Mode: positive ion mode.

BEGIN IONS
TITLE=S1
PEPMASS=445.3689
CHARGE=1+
55.0546 132 C4H7+
57.0703 66 C4H9+
69.0701 239 C5H9+
81.0701 98 C6H9+
83.0856 131 C6H11+
95.0859 87 C7H11+
97.1015 66 C7H13+
109.1014 64 C8H13+
137.0964 65 C9H13O+
149.0966 105 C10H13O+
163.1120 78 C11H15O+
165.0914 999 C10H13O2+
175.1119 43 C12H15O+
177.0918 65 C11H13O2+
191.1074 90 C12H15O2+
205.1228 105 C13H17O2+
427.3586 157 C29H47O2+ (H2O lost)
445.3704 46 C29H49O3+ (precursor)
END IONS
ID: Ion formula C29H49O3+; adduct and structure open. Class: Prenol lipids. Estimated probability 1.00. Retention time: 525 s.

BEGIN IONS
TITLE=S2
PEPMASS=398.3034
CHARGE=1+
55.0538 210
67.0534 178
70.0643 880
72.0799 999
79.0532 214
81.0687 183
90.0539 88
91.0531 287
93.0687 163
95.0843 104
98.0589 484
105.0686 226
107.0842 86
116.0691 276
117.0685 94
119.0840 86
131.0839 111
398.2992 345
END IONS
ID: Unassigned. Retention time: 444 s.

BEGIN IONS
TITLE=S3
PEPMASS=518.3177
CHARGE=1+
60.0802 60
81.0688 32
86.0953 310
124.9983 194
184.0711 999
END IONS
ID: Unknown. Retention time: 407 s.

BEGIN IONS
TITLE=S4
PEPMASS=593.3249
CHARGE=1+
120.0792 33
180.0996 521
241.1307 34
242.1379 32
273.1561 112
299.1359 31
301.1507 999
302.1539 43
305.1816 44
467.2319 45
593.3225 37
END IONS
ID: Unassigned. Retention time: 435 s.

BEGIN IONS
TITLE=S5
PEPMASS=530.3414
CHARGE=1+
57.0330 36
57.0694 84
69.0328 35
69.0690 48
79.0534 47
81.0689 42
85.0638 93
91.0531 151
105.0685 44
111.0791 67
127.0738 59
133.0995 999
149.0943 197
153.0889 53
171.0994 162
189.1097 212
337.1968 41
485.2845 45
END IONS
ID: No annotation. Retention time: 516 s.

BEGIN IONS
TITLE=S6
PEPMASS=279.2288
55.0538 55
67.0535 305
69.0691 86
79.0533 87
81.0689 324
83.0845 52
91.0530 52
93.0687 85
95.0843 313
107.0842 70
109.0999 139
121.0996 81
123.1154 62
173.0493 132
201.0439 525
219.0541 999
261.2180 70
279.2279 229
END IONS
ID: Unassigned. Retention time: 410 s.

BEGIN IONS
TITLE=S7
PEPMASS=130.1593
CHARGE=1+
57.0701 76 C4H9+ (C4H11N lost)
74.0965 101 C4H12N+ (C4H8 lost)
86.0963 17
88.1121 574 C5H14N+ (C3H6 lost)
130.1592 999 C8H20N+ (precursor)
END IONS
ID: Ion formula C8H20N+; adduct and structure open. Class: Organonitrogen compounds. Estimated probability 1.00. Retention time: 530 s.

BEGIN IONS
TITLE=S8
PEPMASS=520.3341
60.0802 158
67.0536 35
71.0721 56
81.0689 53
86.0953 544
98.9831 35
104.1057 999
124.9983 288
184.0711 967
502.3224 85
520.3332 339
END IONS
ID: Not annotated. Retention time: 457 s.

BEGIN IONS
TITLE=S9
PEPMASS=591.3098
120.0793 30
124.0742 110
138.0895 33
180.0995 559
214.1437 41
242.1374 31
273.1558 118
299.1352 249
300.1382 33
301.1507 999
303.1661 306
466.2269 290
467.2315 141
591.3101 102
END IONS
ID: No confident match or formula. Retention time: 435 s.

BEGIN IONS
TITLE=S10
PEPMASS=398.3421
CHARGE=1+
55.0546 178 C4H7+
67.0545 383 C5H7+
69.0701 153 C5H9+
71.0857 370 C5H11+
79.0541 339 C6H7+
81.0700 277 C6H9+
88.1122 999 C5H14N+
91.0546 342 C7H7+
93.0700 265 C7H9+
95.0857 178 C7H11+
105.0700 328 C8H9+
117.0700 161 C9H9+
119.0856 157 C9H11+
121.1018 150 C9H13+
131.0852 296 C10H11+
133.1016 191 C10H13+
145.1016 203 C11H13+
398.3441 313 C27H44NO+ (precursor)
END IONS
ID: C27H43NO, seen as [M+H]+: *NCCCCC with * = one 22:6 acyl chain. The chain is known only by its carbons and double bonds. Retention time: 533 s.

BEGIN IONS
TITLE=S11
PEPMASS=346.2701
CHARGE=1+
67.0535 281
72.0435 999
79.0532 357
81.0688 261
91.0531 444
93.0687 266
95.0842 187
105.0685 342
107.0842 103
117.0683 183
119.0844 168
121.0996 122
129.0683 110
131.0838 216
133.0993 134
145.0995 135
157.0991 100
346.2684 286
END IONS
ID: No annotation. Retention time: 415 s.

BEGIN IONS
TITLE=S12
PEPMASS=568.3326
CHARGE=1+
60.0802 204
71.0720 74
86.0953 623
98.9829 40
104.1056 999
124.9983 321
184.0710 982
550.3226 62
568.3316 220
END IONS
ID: No annotation. Retention time: 429 s.

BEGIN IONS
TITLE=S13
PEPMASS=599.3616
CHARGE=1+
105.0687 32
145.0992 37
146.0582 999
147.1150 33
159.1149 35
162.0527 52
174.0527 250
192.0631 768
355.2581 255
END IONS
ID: Unassigned. Retention time: 406 s.

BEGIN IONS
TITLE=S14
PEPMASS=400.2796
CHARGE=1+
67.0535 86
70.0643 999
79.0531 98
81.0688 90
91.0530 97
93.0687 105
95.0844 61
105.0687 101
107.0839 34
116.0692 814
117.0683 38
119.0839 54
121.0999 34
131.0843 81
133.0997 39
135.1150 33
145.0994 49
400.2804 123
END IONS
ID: No confident match or formula. Retention time: 474 s.

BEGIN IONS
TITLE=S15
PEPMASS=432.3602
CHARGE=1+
95.0855 70 C7H11+
105.0700 151 C8H9+
119.0856 32
122.0727 70
123.0805 75 C8H11O+
150.0677 234 C9H10O2+•
151.0755 999 C9H11O2+
152.0833 51
177.0908 35
191.1067 184 C12H15O2+
414.3491 932 C26H44N3O+ (H2O lost)
END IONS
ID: Formula C26H45N3O2 ([M+H]+), rings plus double bonds: 6. No structure assigned. Retention time: 532 s.

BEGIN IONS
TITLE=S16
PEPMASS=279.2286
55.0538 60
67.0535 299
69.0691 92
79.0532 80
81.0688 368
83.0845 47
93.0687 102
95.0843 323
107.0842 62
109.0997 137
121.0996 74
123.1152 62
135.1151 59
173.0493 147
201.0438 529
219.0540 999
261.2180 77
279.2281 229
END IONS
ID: Unassigned. Retention time: 414 s.

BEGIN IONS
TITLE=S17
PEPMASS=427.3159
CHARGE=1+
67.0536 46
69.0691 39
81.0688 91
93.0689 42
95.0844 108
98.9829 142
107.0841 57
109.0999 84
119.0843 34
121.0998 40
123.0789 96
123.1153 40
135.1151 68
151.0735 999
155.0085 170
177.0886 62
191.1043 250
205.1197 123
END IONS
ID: No confident match or formula. Retention time: 462 s.

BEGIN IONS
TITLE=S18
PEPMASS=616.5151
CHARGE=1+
55.0545 347 C4H7+
67.0545 574 C5H7+
69.0701 512 C5H9+
79.0543 221 C6H7+
81.0701 999 C6H9+
83.0856 312 C6H11+
93.0700 326 C7H9+
95.0858 907 C7H11+
97.1014 229 C7H13+
109.1015 479 C8H13+
121.1015 241 C9H13+
135.1173 256 C10H15+
161.1330 217 C12H17+
235.2060 300 C16H27O+
261.2210 228 C18H29O+
279.2324 852 C18H31O2+
285.2427 341 C17H33O3+
297.2428 576 C18H33O3+
END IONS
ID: Ion C35H70NO7+, likely [M+NH4]+ of C35H66O7; structure open. Class: Fatty Acyls. Estimated probability 0.99. Retention time: 524 s.

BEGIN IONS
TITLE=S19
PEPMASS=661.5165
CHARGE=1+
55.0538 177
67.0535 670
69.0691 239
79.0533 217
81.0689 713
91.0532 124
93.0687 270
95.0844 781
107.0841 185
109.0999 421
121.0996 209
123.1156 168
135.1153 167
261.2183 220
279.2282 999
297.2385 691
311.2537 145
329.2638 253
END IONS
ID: Unknown. Retention time: 422 s.

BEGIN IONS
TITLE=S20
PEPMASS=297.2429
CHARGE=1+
55.0546 186 C4H7+
67.0544 738 C5H7+
69.0700 196 C5H9+
79.0543 197 C6H7+
81.0700 999 C6H9+
83.0854 160 C6H11+
93.0699 218 C7H9+
95.0856 928 C7H11+
107.0856 124 C8H11+
109.1012 415 C8H13+
121.1013 240 C9H13+
123.1170 171 C9H15+
135.1171 172 C10H15+
147.1169 115 C11H15+
261.2215 122 C18H29O+ (2 H2O lost)
279.0740 162
279.2324 217 C18H31O2+ (H2O lost)
297.2430 150 C18H33O3+ (precursor)
END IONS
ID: Ion formula C18H33O3+; adduct and structure open. Estimated probability 1.00. Retention time: 525 s.

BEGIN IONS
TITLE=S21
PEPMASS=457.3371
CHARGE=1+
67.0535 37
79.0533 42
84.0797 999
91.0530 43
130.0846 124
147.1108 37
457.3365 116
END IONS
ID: Unknown. Retention time: 412 s.

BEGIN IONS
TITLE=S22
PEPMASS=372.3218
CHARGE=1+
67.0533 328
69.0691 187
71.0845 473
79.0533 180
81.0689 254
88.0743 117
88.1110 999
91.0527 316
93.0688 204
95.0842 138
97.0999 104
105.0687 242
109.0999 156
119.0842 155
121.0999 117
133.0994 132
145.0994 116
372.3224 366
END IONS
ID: Unknown. Retention time: 520 s.

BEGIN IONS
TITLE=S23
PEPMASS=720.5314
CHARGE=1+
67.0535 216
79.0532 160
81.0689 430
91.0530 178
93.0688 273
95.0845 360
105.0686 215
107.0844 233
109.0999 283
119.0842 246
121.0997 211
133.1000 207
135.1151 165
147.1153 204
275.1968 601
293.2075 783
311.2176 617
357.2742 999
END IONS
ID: No confident match or formula. Retention time: 514 s.

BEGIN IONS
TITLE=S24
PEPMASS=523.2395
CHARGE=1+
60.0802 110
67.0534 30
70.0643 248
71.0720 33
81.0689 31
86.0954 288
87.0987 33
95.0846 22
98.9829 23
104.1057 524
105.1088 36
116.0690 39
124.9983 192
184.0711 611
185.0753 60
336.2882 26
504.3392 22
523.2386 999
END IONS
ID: Unassigned. Retention time: 492 s.

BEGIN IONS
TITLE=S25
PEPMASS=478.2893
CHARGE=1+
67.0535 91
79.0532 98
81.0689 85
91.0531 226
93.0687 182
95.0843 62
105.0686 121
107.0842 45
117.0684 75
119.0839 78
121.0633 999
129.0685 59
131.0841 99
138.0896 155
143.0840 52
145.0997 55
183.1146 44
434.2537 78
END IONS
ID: No annotation. Retention time: 413 s.

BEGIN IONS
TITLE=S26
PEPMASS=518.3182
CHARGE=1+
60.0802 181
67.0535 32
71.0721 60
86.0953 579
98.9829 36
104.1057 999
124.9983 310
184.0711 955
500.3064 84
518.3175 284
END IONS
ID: Unassigned. Retention time: 412 s.

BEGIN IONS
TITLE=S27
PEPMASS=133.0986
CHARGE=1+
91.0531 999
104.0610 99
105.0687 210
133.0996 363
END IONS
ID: Unknown. Retention time: 485 s.

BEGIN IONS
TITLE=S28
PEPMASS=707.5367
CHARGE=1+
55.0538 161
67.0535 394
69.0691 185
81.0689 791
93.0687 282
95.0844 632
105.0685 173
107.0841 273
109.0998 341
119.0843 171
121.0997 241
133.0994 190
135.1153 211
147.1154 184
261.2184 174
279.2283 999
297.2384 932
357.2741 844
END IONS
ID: No confident match or formula. Retention time: 508 s.

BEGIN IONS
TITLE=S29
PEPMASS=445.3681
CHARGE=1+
55.0545 137 C4H7+
57.0701 107 C4H9+
69.0699 254 C5H9+
81.0699 113 C6H9+
83.0856 134 C6H11+
95.0854 81 C7H11+
97.1011 82 C7H13+
109.1013 86 C8H13+
137.0964 83 C9H13O+
149.0961 118 C10H13O+
151.0755 64 C9H11O2+
163.1119 91 C11H15O+
165.0911 999 C10H13O2+
177.0914 85 C11H13O2+
191.1070 98 C12H15O2+
203.1067 66 C13H15O2+
205.1222 135 C13H17O2+
427.3585 132 C29H47O2+ (H2O lost)
END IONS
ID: Ion formula C29H49O3+; adduct and structure open. Class: Prenol lipids. Estimated probability 1.00. Retention time: 528 s.

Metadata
Species: Mus musculus
Mass spectrometer: Q Exactive
Method: Q Exactive
Strain: C57BL/6J
Material: feces
Project: Hyperglycemic Gut Antibiotic Resilience
